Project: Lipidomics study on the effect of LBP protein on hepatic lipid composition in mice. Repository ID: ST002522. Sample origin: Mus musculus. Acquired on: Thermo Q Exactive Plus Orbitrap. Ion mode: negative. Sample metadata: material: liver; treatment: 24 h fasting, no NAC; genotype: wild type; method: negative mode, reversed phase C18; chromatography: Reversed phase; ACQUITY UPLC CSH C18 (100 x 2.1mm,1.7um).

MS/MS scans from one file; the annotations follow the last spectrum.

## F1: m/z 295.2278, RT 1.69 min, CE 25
295.2276=100 precursor
277.2489=1
277.2167=16 C18H29O2-
195.1390=6 C12H19O2-
171.1022=5 C9H15O3-
## F2: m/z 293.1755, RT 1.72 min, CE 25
293.1768=49 precursor
249.1859=6 C16H25O2-
236.1051=100 C13H16O4-•
221.1544=69 C14H21O2-
220.1465=19 C14H20O2-•
193.1590=7 C13H21O-
## F3: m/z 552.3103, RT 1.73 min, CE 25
552.3098=30 precursor
327.2328=100 C22H31O2-
283.2430=44 C21H31-
242.0796=11 C7H17NO6P-
229.1959=7 C17H25-
224.0690=11 C7H15NO5P-
## F4: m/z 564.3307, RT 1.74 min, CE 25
504.3093=59 C25H47NO7P-
279.2326=100 C18H31O2-
## F5: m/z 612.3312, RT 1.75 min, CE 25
552.3098=77 C29H47NO7P-
327.2326=100 C22H31O2-
283.2428=37 C21H31-
242.0799=8 C7H17NO6P-
229.1955=5 C17H25-
224.0685=7 C7H15NO5P-
## F6: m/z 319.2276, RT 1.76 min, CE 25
319.2275=100 precursor
301.2183=24
275.2378=4 C19H31O-
257.2274=21 C19H29-
219.1379=4 C14H19O2-
203.1800=7 C15H23-
179.1067=17 C11H15O2-
167.1070=26 C10H15O2-
163.1490=4 C12H19-
155.0700=4
115.0391=17 C5H7O3-
103.9885=3
## F7: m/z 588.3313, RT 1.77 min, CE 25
528.3095=49 C27H47NO7P-
303.2328=100 C20H31O2-
259.2431=5 C19H31-
242.0795=4 C7H17NO6P-
224.0692=4 C7H15NO5P-
## F8: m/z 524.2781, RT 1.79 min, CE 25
524.2784=32 precursor
327.2329=100 C22H31O2-
283.2431=46 C21H31-
229.1962=6 C17H25-
214.0482=9 C5H13NO6P-
196.0375=10 C5H11NO5P-
## F9: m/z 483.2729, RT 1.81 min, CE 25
483.2726=96 precursor
255.2328=100 C16H31O2-
227.0321=7 C6H12O7P-
152.9950=14 C3H6O5P-
## F10: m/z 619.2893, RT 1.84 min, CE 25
619.2899=100 precursor
315.0497=21
303.2335=41 C20H31O2-
301.2156=10
241.0126=15 C6H10O8P-
152.9948=40 C3H6O5P-
124.0062=10
## F11: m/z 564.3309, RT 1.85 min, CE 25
504.3097=62 C25H47NO7P-
279.2328=100 C18H31O2-
## F12: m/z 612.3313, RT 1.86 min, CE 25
552.3100=75 C29H47NO7P-
327.2329=100 C22H31O2-
283.2430=36 C21H31-
242.0800=7 C7H17NO6P-
229.1956=5 C17H25-
224.0692=6 C7H15NO5P-

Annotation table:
F1 (295.2278): The ion is C18H31O3-.
F2 (293.1755): C17H25O4-; most likely C17H26O4 as [M-H]-. No structure assigned.
Structure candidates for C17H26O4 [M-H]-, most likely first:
CC(C)(C)C1=CC(O)(CCC(=O)O)C=C(C(C)(C)C)C1=O, p=0.36
CCOC(=O)C1=CC(O)(C(C)(C)C)C(=O)C(C(C)(C)C)=C1, p=0.04
(3,5-ditert-butyl-4-hydroxyphenyl) 3-hydroxypropanoate, CC(C)(C)c1cc(OC(=O)CCO)cc(C(C)(C)C)c1O, p=0.04
not listed, p=0.56
F3 (552.3103): The ion is C29H47NO7P-. Likely class: Glycerophospholipids.
F4 (564.3307): C27H51NO9P-; most likely C26H50NO7P as [M+HCOO]-. No structure assigned. Likely class: Glycerophospholipids.
F5 (612.3312): [M+HCOO]- of LPC 22:6, C30H50NO7P (rule-based lipid annotation). The chain is known only by its carbons and double bonds.
F6 (319.2276): The ion is C20H31O3-. Likely class: Fatty Acyls.
F7 (588.3313): Level 3: LPC 20:4 | C28H50NO7P | [M+HCOO]-.
F8 (524.2781): Lipid: LPE 22:6 (C27H44NO7P, [M-H]-). The chain is known only by its carbons and double bonds.
F9 (483.2729): lysophosphatidylglycerol; LPG 16:0; C22H45O9P; [M-H]-. Branching and the place of the chain on the backbone are not determined.
F10 (619.2893): lysophosphatidylinositol; LPI 20:4; C29H49O12P; [M-H]-.
F11 (564.3309): LPC 18:2, C26H50NO7P, [M+HCOO]-; lysophosphatidylcholine by its class-specific fragments. The chain is known only by its carbons and double bonds.
F12 (612.3313): [M+HCOO]- of LPC 22:6, C30H50NO7P (rule-based lipid annotation). Double-bond position and branching are not determined.
